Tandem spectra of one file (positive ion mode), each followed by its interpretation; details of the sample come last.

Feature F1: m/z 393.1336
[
(393.1333,100) (precursor)
(365.1382,37) (C22H21O5+ (loss of CO))
(362.1147,3)
(361.1081,5) (C22H17O5+ (loss of CH4O))
(347.0912,6) (C21H15O5+ (loss of C2H6O))
(333.1132,4) (C21H17O4+ (loss of C2H4O2))
(257.0825,4)
(191.0704,25) (C11H11O3+)
(167.0704,5) (C9H11O3+)
(71.8965,4)
(53.9896,2)
]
Ion formula C23H21O6+; adduct and structure open. Class: Isoflavonoids. Estimated probability 1.00. tR 9.1 min.

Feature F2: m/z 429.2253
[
(429.2247,100) (precursor)
(369.2029,27) (C21H30NaO4+ (loss of C2H4O2))
(309.1825,13) (C19H26NaO2+)
(207.2504,4)
(168.8343,4)
(61.9766,3)
(61.9734,3)
]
Ion formula C23H34NaO6+; adduct and structure open. Estimated probability 0.94. tR 9.3 min.

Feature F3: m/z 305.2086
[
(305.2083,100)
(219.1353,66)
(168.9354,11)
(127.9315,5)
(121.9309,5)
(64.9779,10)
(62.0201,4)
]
Not annotated. tR 9.8 min.

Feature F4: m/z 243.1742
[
(243.1743,100) (precursor)
(225.1631,9) (C17H21+ (loss of H2O))
(215.1796,11) (C16H23+ (loss of CO))
(201.1647,4)
(201.1258,4)
(199.1477,6) (C15H19+ (loss of C2H4O))
(185.1325,23) (C14H17+ (loss of C3H6O))
(183.1167,8) (C14H15+ (loss of C3H8O))
(173.1328,5) (C13H17+ (loss of C4H6O))
(173.0970,4)
(169.1004,4) (C13H13+ (loss of C4H10O))
(161.1329,4) (C12H17+ (loss of C5H6O))
(159.1165,7) (C12H15+ (loss of C5H8O))
(157.1011,11) (C12H13+ (loss of C5H10O))
(145.1011,7) (C11H13+ (loss of C6H10O))
(131.0859,4) (C10H11+)
(119.0855,6) (C9H11+)
(95.0857,3) (C7H11+)
]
Ion formula C17H23O+; adduct and structure open. Estimated probability 0.99. tR 9.9 min.

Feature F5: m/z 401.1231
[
(401.1224,35) (precursor)
(383.1116,6) (C21H19O7+ (loss of H2O))
(343.0809,100) (C18H15O7+ (loss of C3H6O))
(331.0811,16) (C17H15O7+ (loss of C4H6O))
(328.0579,39) (C17H12O7+•)
(317.0652,67) (C16H13O7+ (loss of C5H8O))
(313.0339,16) (C16H9O7+ (loss of C5H12O))
(310.0466,6)
(305.0648,5) (C15H13O7+ (loss of C6H8O))
(303.0497,3)
(302.0419,12) (C15H10O7+•)
(266.0307,3)
(188.7870,2)
(171.8418,3)
]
C21H21O8+; most likely C21H20O8 as [M+H]+. No structure assigned. Estimated probability 0.95. tR 10.0 min.
Possible structures for C21H20O8 [M+H]+ (probability): 0.27 COc1c2c(c(O)c3c(=O)c4c(OC)c(O)ccc4oc13)C1CCCC(C)(O2)O1; 0.04 COc1ccc(O)c2c(=O)c3c(O)c4c(c(OC)c3oc12)OC1(C)CCCC4O1 (in silico); 0.69 not listed

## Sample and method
Mass spectrometer: Q Exactive
Preparation in this study: Pooled natural product library plates 8, 10, 18, 20 and 28 analysed by LC-MS/MS on a Q Exactive with varying in-source fragmentation energies and ddMS2 collision energies.
Run details: material: NIH natural products library pooled plates 8, 10, 18, 20, 28; run type: standard
Data set: IIN - Benchmarking dataset - NIH Natural Products - Dilutions and in-source fragmentation experiments
Keywords: Benchmarking
Accession: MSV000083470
